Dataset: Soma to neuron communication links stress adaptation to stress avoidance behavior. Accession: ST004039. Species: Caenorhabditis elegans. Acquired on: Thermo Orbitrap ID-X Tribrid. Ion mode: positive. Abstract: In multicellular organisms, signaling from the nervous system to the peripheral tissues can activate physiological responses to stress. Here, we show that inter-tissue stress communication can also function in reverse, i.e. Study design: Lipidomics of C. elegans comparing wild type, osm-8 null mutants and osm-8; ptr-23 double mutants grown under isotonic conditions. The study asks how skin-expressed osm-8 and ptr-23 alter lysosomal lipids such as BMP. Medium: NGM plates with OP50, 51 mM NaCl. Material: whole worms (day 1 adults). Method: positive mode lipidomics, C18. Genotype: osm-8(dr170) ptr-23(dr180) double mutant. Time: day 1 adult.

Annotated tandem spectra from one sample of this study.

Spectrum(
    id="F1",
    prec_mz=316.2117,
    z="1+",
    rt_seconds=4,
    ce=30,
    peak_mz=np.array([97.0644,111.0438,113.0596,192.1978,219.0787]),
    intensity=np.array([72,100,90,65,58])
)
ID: The ion is C16H30NO5+. Estimated probability 0.96.
Fragment ions: 97.0644 C6H9O+; 111.0438 C6H7O2+; 113.0596 C6H9O2+

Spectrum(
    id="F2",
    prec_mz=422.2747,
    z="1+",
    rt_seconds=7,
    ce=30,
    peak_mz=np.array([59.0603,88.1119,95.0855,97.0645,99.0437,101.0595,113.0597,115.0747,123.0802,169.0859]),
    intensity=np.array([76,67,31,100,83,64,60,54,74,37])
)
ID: The ion is C20H40NO8+. Estimated probability 0.93.
Fragment ions: 95.0855 C7H11+; 97.0645 C6H9O+; 99.0437 C5H7O2+; 101.0595 C5H9O2+; 113.0597 C6H9O2+; 115.0747 C6H11O2+; 123.0802 C8H11O+; 169.0859 C9H13O3+

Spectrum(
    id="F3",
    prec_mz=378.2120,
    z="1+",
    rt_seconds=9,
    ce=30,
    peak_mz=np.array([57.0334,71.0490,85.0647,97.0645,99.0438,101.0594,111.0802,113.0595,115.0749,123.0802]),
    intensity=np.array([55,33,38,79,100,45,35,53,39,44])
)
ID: Tentative composition C17H32NO8+. Estimated probability 0.56.
Fragment ions: 57.0334 C3H5O+; 71.0490 C4H7O+; 85.0647 C5H9O+; 97.0645 C6H9O+; 99.0438 C5H7O2+; 101.0594 C5H9O2+; 111.0802 C7H11O+; 113.0595 C6H9O2+; 115.0749 C6H11O2+; 123.0802 C8H11O+

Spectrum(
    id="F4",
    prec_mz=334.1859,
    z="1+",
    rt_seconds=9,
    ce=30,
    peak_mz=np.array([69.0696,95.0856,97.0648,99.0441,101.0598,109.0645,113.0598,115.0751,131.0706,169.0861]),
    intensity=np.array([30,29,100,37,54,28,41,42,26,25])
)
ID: The ion is C15H28NO7+. Estimated probability 0.98.
Fragment ions: 69.0696 C5H9+; 95.0856 C7H11+; 97.0648 C6H9O+; 99.0441 C5H7O2+; 101.0598 C5H9O2+; 109.0645 C7H9O+; 113.0598 C6H9O2+; 115.0751 C6H11O2+; 131.0706 C6H11O3+; 169.0861 C9H13O3+ (loss of C6H15NO4)

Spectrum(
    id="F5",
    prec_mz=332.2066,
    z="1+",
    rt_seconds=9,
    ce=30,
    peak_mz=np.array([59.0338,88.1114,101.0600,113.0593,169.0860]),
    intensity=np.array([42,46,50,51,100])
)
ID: The ion is C16H30NO6+. Estimated probability 0.90.
Fragment ions: 88.1114 C5H14N+; 101.0600 C5H9O2+; 113.0593 C6H9O2+; 169.0860 C9H13O3+ (loss of C7H17NO3)

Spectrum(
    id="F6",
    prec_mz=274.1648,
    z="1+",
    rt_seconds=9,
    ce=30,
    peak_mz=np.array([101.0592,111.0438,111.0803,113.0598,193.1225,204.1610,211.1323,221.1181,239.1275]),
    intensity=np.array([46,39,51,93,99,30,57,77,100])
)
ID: Likely formula C13H20O5 ([M+NH4]+, ion C13H24NO5+). Estimated probability 0.95.
Fragment ions: 101.0592 C5H9O2+ (loss of C8H15NO3); 111.0438 C6H7O2+ (loss of C7H17NO3); 111.0803 C7H11O+ (loss of C6H13NO4); 113.0598 C6H9O2+ (loss of C7H15NO3); 193.1225 C12H17O2+ (loss of CH7NO3); 211.1323 C12H19O3+ (loss of CH5NO2); 239.1275 C13H19O4+ (loss of H2O + NH3)
Chance of each structure for C13H20O5 [M+NH4]+: CC1CC(C)(C2OC(=O)C(C)C(O)C2C)OC1=O: 0.20; CC(=O)C1(C)CC2(O)CC(C)(C(C)=O)OC2(C)O1: 0.08; not listed: 0.72

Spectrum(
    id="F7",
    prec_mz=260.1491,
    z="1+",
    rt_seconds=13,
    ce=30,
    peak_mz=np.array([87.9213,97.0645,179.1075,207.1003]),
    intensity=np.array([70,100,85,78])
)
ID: The ion is C12H22NO5+. Estimated probability 0.92.
Fragment ions: 97.0645 C6H9O+ (loss of C6H13NO4); 207.1003 C12H15O3+ (loss of 2 H2O + NH3)

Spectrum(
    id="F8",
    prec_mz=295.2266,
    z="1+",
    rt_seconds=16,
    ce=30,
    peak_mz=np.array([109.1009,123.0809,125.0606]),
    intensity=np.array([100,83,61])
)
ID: The ion is C18H31O3+. Estimated probability 0.93.
Fragment ions: 109.1009 C8H13+ (loss of C10H18O3); 123.0809 C8H11O+ (loss of C10H20O2)
Chance of each structure for C18H30O3 [M+H]+: CCCCC(C)CC1(CC)C=C(CC)C(=CC(=O)OC)O1: 0.26; CCCCC(CC)CC1(C)C=C(CC)C(=CC(=O)OC)O1: 0.07; not listed: 0.67

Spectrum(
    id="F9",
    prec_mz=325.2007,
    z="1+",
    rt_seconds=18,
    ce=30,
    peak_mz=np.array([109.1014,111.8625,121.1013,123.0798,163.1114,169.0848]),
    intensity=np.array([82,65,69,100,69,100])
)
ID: The ion is C18H29O5+. Estimated probability 0.97.
Fragment ions: 109.1014 C8H13+; 121.1013 C9H13+; 123.0798 C8H11O+; 163.1114 C11H15O+ (loss of C7H14O4); 169.0848 C9H13O3+ (loss of C9H16O2)

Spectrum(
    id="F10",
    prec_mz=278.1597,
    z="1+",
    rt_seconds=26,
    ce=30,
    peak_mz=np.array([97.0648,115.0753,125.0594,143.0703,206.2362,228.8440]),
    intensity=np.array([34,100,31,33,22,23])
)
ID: The ion is C12H24NO6+. Estimated probability 0.93.
Fragment ions: 97.0648 C6H9O+ (loss of C6H15NO5); 115.0753 C6H11O2+ (loss of C6H13NO4); 125.0594 C7H9O2+ (loss of C5H15NO4); 143.0703 C7H11O3+ (loss of C5H13NO3)

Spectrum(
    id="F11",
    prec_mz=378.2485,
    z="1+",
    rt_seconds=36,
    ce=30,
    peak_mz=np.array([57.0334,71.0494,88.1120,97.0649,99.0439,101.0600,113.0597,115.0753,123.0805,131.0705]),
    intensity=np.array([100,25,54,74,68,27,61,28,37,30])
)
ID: The ion is C18H36NO7+. Estimated probability 0.99.
Fragment ions: 57.0334 C3H5O+; 71.0494 C4H7O+; 97.0649 C6H9O+; 99.0439 C5H7O2+; 101.0600 C5H9O2+; 113.0597 C6H9O2+; 115.0753 C6H11O2+; 123.0805 C8H11O+; 131.0705 C6H11O3+

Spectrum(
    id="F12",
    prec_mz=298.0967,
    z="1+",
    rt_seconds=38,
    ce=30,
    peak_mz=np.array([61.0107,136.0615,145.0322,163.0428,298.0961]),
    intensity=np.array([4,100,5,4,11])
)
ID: 5'-methylthioadenosine, C11H15N5O3S, [M+H]+, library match (level 2). SMILES CSCC1OC(n2cnc3c(N)ncnc32)C(O)C1O.
Fragment ions: 61.0107 C2H5S+; 136.0615 C5H6N5+ protonated adenine; 145.0322 C6H9O2S+ (loss of C5H7N5O); 163.0428 C6H11O3S+ (*C1OC(CSC)C(O)C1O); 298.0961 C11H16N5O3S+ (precursor)
